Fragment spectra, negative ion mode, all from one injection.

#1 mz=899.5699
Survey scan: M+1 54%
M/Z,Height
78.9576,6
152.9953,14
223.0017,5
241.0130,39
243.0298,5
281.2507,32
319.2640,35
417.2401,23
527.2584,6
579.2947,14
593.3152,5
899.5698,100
Peaks explained: 579.2947 C27H48O11P-, 243.0298 C13H7O5-, 241.0130 C6H10O8P-, 223.0017 C6H8O7P-. Level 3: PI 18:1_21:3 | C48H85O13P | [M-H]-. Double-bond positions are not determined. RT 9.4 min. Collision energy 25.

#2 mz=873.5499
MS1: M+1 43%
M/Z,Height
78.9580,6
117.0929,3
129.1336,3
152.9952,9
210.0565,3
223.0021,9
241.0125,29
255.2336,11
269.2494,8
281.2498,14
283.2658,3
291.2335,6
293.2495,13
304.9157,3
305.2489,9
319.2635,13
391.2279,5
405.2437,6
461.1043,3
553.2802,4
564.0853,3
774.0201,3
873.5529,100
Main product ions: 293.2495 C19H33O2-, 281.2498 C18H33O2-, 255.2336 C16H31O2-, 241.0125 C6H10O8P-. Level 3: PI 37:3 | C46H83O13P | [M-H]-. RT 9.4 min. Collision energy 25.

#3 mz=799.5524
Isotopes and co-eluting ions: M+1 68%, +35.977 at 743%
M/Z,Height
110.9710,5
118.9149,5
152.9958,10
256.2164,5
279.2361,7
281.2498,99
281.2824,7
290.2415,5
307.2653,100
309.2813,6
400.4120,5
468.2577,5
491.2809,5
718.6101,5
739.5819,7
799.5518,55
Lipid: PG 18:1_20:2 (C44H81O10P, [M-H]-). Chain lengths come from the fragments; sn-positions and double-bond positions are open. RT 9.4 min. Collision energy 25.

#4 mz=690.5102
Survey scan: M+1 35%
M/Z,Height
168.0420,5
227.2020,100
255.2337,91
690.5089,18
Fragment formulas: 255.2337 C16H31O2-, 227.2020 C14H27O2-. C37H73NO8P-; most likely C37H74NO8P as [M-H]-. No structure assigned. Confidence 0.98. RT 9.4 min. Collision energy 25.

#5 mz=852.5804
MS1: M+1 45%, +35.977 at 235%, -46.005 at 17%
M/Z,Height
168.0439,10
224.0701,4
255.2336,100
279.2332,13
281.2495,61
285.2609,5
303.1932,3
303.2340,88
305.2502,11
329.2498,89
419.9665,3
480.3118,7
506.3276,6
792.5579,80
Assigned ions: 792.5579 C45H79NO8P-, 329.2498 C22H33O2-, 303.2340 C20H31O2-, 281.2495 C18H33O2-, 279.2332 C18H31O2-, 255.2336 C16H31O2-. PC 38:5, C46H82NO8P, [M+HCOO]-; phosphatidylcholine by its class-specific fragments. RT 9.4 min. Collision energy 25.

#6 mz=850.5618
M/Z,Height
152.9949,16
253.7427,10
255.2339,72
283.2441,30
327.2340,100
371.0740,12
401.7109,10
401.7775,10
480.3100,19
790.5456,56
Peaks explained: 480.3100 C23H47NO7P-, 327.2340 C22H31O2-, 283.2441 C21H31-, 255.2339 C16H31O2-. PC 16:0_22:6, C46H80NO8P, [M+HCOO]-; phosphatidylcholine by its class-specific fragments. RT 9.4 min. Collision energy 25.

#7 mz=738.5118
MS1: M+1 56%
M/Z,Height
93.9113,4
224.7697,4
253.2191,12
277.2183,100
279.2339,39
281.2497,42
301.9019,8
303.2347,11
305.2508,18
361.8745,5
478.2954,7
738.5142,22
Assigned ions: 478.2954 C23H45NO7P-, 303.2347 C20H31O2-, 281.2497 C18H33O2-, 279.2339 C18H31O2-, 277.2183 C18H29O2-, 253.2191 C16H29O2-. C41H73NO8P-; most likely C41H74NO8P as [M-H]-. No structure assigned. Confidence 0.96. RT 9.4 min. Collision energy 25.

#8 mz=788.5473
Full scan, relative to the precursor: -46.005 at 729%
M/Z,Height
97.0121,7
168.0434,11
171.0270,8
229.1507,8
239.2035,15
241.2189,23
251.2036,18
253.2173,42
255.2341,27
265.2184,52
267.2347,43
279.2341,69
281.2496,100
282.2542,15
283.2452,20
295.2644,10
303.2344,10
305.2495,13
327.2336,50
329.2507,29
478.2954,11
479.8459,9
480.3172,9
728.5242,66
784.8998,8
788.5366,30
Peaks explained: 728.5242 C40H75NO8P-, 281.2496 C18H33O2-, 279.2341 C18H31O2-, 265.2184 C17H29O2-. PC 33:2, C41H78NO8P, [M+HCOO]-; phosphatidylcholine by its class-specific fragments. RT 9.4 min. Collision energy 25.

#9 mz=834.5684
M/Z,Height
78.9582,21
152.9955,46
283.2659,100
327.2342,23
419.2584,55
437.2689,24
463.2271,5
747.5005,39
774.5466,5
Fragment formulas: 747.5005 C43H72O8P-, 419.2584 C21H40O6P-, 283.2659 C18H35O2-, 152.9955 C3H6O5P-. C47H81NO9P-; most likely C47H82NO9P as [M-H]-. No structure assigned. Confidence 0.95. RT 9.4 min. Collision energy 25.
Candidates for C47H82NO9P [M-H]-, with the chance of each: CCCCCC=CCC=CCC=CCC=CCC=CCCC(=O)OC(COC(=O)CCCCCCCCCCCCCCCCC)COP(=O)(O)OCC(N)C(C)=O: 48%; other: 52%

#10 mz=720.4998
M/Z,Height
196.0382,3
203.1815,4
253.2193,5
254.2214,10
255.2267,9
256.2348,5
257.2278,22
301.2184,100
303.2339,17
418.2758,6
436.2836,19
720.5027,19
Characteristic ions: 301.2184 fatty acyl carboxylate 20:5. Tentative: PE O-36:6 (C41H72NO7P, [M-H]-). RT 9.4 min. Collision energy 25.

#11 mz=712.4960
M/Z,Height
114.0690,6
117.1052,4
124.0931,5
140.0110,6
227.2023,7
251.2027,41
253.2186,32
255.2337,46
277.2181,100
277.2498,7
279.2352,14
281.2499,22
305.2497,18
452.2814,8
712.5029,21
Assigned ions: 305.2497 C20H33O2-, 281.2499 C18H33O2-, 277.2181 C18H29O2-, 255.2337 C16H31O2-, 253.2186 C16H29O2-, 251.2027 C16H27O2-. [M-H]- of PE 34:3, C39H72NO8P (rule-based lipid annotation). Only the total of carbons and double bonds is known. RT 9.4 min. Collision energy 25.

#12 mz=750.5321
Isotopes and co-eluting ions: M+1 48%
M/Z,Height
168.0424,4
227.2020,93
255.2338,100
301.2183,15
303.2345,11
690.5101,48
Fragment formulas: 690.5101 C37H73NO8P-, 255.2338 C16H31O2-, 227.2020 C14H27O2-. Lipid: PC 14:0_16:0 (C38H76NO8P, [M+HCOO]-). Branching and the place of the chain on the backbone are not determined. RT 9.5 min. Collision energy 25.

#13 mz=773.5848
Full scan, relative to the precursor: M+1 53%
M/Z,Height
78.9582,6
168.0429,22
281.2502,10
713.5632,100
SM 36:2;O2, C41H81N2O6P, [M+HCOO]-; sphingomyelin by its class-specific fragments. RT 9.5 min. Collision energy 25.

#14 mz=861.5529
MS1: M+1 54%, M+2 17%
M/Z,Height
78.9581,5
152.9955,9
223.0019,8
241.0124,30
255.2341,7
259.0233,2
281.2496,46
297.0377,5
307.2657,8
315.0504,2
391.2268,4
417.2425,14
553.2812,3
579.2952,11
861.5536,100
Fragments: 579.2952 C27H48O11P-, 417.2425 C21H38O6P-, 307.2657 C20H35O2-, 281.2496 C18H33O2-, 241.0124 C6H10O8P-, 152.9955 C3H6O5P-. Level 3: PI 18:1_18:1 | C45H83O13P | [M-H]-. RT 9.5 min. Collision energy 25.

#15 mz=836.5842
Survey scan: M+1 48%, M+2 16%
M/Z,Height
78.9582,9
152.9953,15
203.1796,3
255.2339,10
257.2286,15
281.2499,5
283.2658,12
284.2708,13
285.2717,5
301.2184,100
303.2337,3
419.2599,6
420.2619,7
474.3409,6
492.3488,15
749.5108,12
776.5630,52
Fragments: 776.5630 C45H79NO7P-, 301.2184 C20H29O2-. C47H83NO9P-; most likely C46H82NO7P as [M+HCOO]-. No structure assigned. Confidence 0.97. RT 9.5 min. Collision energy 25.

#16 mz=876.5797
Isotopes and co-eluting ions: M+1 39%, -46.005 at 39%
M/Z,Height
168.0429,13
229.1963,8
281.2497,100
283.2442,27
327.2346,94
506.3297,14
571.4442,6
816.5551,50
Peaks explained: 327.2346 C22H31O2-, 281.2497 C18H33O2-. Level 3: PC 18:1_22:6 | C48H82NO8P | [M+HCOO]-. Chain lengths come from the fragments; sn-positions and double-bond positions are open. RT 9.5 min. Collision energy 25.

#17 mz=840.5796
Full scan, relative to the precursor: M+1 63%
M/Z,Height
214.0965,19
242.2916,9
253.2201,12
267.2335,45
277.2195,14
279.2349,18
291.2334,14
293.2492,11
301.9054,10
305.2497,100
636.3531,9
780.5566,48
Lipid: PC 17:1_20:3 (C45H82NO8P, [M+HCOO]-). RT 9.5 min. Collision energy 25.

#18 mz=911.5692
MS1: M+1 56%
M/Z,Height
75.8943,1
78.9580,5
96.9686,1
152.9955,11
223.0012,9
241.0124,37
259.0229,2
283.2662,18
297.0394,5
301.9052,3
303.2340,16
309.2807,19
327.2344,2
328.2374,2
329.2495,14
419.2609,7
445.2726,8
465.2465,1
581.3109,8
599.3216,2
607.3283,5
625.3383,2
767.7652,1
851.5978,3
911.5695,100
Assigned ions: 329.2495 C22H33O2-, 309.2807 C20H37O2-, 303.2340 C20H31O2-, 241.0124 C6H10O8P-, 223.0012 C6H8O7P-, 152.9955 C3H6O5P-. PI 40:5, C49H85O13P, [M-H]-; phosphatidylinositol by its class-specific fragments. Sum composition; the individual chains are not resolved. RT 9.5 min. Collision energy 25.

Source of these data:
Organism: Homo sapiens
MS platform: ABI Sciex 6600 TripleTOF
Study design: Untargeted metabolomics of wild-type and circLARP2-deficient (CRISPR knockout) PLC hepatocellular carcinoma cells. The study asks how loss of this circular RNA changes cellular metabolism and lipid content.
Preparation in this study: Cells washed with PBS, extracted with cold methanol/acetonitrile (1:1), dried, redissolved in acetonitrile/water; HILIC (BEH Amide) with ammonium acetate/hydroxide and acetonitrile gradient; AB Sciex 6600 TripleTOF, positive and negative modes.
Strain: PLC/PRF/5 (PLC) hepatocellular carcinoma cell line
Material: Cultured cells
Genotype: circLARP2 knockout
Sample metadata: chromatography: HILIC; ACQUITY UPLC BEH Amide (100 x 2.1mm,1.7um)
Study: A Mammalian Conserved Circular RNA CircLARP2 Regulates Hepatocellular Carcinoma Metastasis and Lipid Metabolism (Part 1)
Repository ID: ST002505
